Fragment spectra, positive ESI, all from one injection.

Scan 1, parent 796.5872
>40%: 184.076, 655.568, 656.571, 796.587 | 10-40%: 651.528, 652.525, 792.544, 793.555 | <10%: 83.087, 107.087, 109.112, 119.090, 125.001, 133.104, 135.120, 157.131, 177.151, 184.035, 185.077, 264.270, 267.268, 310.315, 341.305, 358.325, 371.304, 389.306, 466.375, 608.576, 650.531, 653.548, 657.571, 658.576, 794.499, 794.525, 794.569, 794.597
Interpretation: Composition C45H83NO8P+; not identified further. Eluted at 651 s.
Assigned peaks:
- 83.087 C6H11+
- 177.151 C9H21O3+
- 264.270 C18H34N+
- 310.315 C20H40NO+
- 389.306 C25H41O3+
- 650.531 C39H73NO4P+
- 655.568 C43H75O4+
- 796.587 C45H83NO8P+ precursor

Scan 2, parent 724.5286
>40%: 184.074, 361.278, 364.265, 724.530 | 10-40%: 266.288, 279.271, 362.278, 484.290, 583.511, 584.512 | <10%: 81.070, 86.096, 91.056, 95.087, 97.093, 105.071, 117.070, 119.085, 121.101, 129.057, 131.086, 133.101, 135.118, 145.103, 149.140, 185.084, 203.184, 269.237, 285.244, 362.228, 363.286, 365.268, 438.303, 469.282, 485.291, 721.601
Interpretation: Composition C41H75NO7P+; not identified further. Eluted at 700 s.
Assigned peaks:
- 81.070 C6H9+
- 95.087 C7H11+
- 129.057 C6H9O3+
- 131.086 C10H11+
- 133.101 C10H13+
- 135.118 C10H15+
- 184.074 C5H15NO4P+
- 266.288 C18H36N+
- 279.271 C19H35O+
- 285.244 C17H33O3+
- 361.278 C23H37O3+
- 438.303 C21H45NO6P+
- 484.290 C25H43NO6P+
- 583.511 C39H67O3+
- 584.512 C38H66NO3+
- 724.530 C41H75NO7P+ precursor

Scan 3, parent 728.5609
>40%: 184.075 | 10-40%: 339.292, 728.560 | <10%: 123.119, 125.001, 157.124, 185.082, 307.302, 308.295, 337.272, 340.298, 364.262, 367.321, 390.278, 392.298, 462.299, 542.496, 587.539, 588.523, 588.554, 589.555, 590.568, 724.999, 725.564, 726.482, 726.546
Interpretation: Composition C41H79NO7P+; not identified further. Eluted at 650 s.
Assigned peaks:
- 125.001 C2H6O4P+
- 184.075 C5H15NO4P+
- 185.082 C9H13O4+
- 339.292 C21H39O3+
- 364.262 C18H39NO4P+
- 367.321 C23H43O3+
- 390.278 C20H41NO4P+
- 462.299 C23H45NO6P+
- 728.560 C41H79NO7P+ precursor

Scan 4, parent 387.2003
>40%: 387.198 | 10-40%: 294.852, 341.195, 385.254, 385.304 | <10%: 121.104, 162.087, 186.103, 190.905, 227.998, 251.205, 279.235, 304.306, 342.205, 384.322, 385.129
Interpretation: Unassigned. Eluted at 708 s.

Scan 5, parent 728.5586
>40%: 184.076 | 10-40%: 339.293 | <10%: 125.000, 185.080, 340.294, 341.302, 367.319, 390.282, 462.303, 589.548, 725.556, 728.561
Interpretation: Composition C41H79NO7P+; not identified further. Eluted at 656 s.
Assigned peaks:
- 339.293 C21H39O3+
- 728.561 C41H79NO7P+ precursor

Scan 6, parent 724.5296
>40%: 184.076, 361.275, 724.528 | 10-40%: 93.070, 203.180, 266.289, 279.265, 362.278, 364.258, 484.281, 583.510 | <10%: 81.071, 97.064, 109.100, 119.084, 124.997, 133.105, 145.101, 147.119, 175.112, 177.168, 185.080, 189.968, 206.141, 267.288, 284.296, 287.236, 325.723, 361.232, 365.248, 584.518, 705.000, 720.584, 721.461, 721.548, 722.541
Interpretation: Composition C41H75NO7P+; not identified further. Eluted at 698 s.
Assigned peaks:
- 81.071 C6H9+
- 93.070 C7H9+
- 97.064 C6H9O+
- 147.119 C11H15+
- 203.180 C15H23+
- 206.141 C9H20NO4+
- 284.296 C18H38NO+
- 361.275 C23H37O3+
- 583.510 C39H67O3+
- 584.518 C35H71NO3P+
- 724.528 C41H75NO7P+ precursor

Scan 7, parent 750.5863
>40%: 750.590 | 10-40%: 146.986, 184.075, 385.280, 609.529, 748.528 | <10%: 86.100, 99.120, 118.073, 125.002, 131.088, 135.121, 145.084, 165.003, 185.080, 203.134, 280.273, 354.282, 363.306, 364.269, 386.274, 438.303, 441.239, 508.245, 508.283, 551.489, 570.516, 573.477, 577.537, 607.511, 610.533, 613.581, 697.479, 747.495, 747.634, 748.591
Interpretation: No confident match or formula. Eluted at 689 s.

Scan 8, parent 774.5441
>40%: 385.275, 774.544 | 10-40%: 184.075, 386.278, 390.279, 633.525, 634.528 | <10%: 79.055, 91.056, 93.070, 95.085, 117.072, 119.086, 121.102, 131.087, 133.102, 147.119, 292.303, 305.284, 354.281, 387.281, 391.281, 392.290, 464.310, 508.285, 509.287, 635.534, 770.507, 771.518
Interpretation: Composition C45H77NO7P+; not identified further. Eluted at 680 s.
Assigned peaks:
- 131.087 C10H11+
- 184.075 C5H15NO4P+
- 292.303 C20H38N+
- 390.279 C20H41NO4P+
- 508.285 C27H43NO6P+
- 634.528 C42H68NO3+
- 774.544 C45H77NO7P+ precursor

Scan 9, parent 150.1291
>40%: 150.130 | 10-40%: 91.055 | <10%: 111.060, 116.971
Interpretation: Composition C10H16N+; not identified further. Eluted at 717 s.
Assigned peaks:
- 91.055 C7H7+
- 150.130 C10H16N+ precursor

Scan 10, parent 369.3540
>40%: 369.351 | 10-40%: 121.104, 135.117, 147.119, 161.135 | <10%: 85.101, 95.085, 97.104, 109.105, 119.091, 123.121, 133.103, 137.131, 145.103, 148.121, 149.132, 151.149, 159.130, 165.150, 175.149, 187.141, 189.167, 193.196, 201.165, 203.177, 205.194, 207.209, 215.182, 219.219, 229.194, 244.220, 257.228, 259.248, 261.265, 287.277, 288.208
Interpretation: Composition C27H45+; not identified further. Class: Steroids and steroid derivatives. Eluted at 679 s.
Ranked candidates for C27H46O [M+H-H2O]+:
- Cholesterol, CC(C)CCCC(C)C1CCC2C3CC=C4CC(O)CCC4(C)C3CCC12C 0.10
- CC(C)CCCC(C)C1CCC2C3C(O)CC4=CCCCC4(C)C3CCC12C 0.07
- CC(C)CCCC(C)C1CCC2C3CC(O)C4=CCCCC4(C)C3CCC12C 0.04
- CC(C)C(C)CCCC1CCC2C3CC=C4CC(O)CCC4(C)C3CCC12C 0.03
- none of these 0.76
Assigned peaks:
- 85.101 C6H13+
- 133.103 C10H13+
- 135.117 C10H15+
- 145.103 C11H13+
- 147.119 C11H15+
- 151.149 C11H19+
- 161.135 C12H17+
- 175.149 C13H19+
- 189.167 C14H21+
- 193.196 C14H25+
- 201.165 C15H21+
- 215.182 C16H23+
- 244.220 C18H28+•
- 257.228 C19H29+
- 287.277 C21H35+
- 369.351 C27H45+ precursor

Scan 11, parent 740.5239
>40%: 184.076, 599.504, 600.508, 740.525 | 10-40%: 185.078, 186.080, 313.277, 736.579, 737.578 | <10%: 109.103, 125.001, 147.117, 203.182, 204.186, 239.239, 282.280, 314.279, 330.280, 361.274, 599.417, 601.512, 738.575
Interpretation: Composition C41H75NO8P+; not identified further. Class: Glycerophospholipids. Eluted at 665 s.
Assigned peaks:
- 125.001 C2H6O4P+
- 203.182 C15H23+
- 239.239 C16H31O+
- 313.277 C19H37O3+
- 330.280 C22H36NO+
- 599.504 C39H67O4+
- 740.525 C41H75NO8P+ precursor

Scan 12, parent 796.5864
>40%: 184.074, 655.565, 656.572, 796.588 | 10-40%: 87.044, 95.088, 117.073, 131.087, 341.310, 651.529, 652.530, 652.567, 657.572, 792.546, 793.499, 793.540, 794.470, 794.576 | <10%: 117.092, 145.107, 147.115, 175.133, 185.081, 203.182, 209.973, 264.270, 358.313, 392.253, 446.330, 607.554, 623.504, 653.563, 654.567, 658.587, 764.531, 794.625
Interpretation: Composition C45H83NO8P+; not identified further. Eluted at 649 s.
Assigned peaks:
- 87.044 C4H7O2+
- 117.092 C6H13O2+
- 131.087 C10H11+
- 184.074 C5H15NO4P+
- 203.182 C15H23+
- 264.270 C18H34N+
- 341.310 C21H41O3+
- 358.313 C24H40NO+
- 446.330 C27H44NO4+
- 607.554 C42H71O2+
- 623.504 C34H72O7P+
- 654.567 C39H77NO4P+
- 796.588 C45H83NO8P+ precursor

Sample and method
Organism or sample type: Mus musculus
Mass spectrometer: maXis
Preparation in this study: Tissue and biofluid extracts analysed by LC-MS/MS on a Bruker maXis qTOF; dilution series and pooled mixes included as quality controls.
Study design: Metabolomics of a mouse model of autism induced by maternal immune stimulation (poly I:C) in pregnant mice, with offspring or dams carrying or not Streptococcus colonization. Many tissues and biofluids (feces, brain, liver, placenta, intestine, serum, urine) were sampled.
Sample metadata: treatment: poly I:C, Streptococcus; material: brain
Dataset: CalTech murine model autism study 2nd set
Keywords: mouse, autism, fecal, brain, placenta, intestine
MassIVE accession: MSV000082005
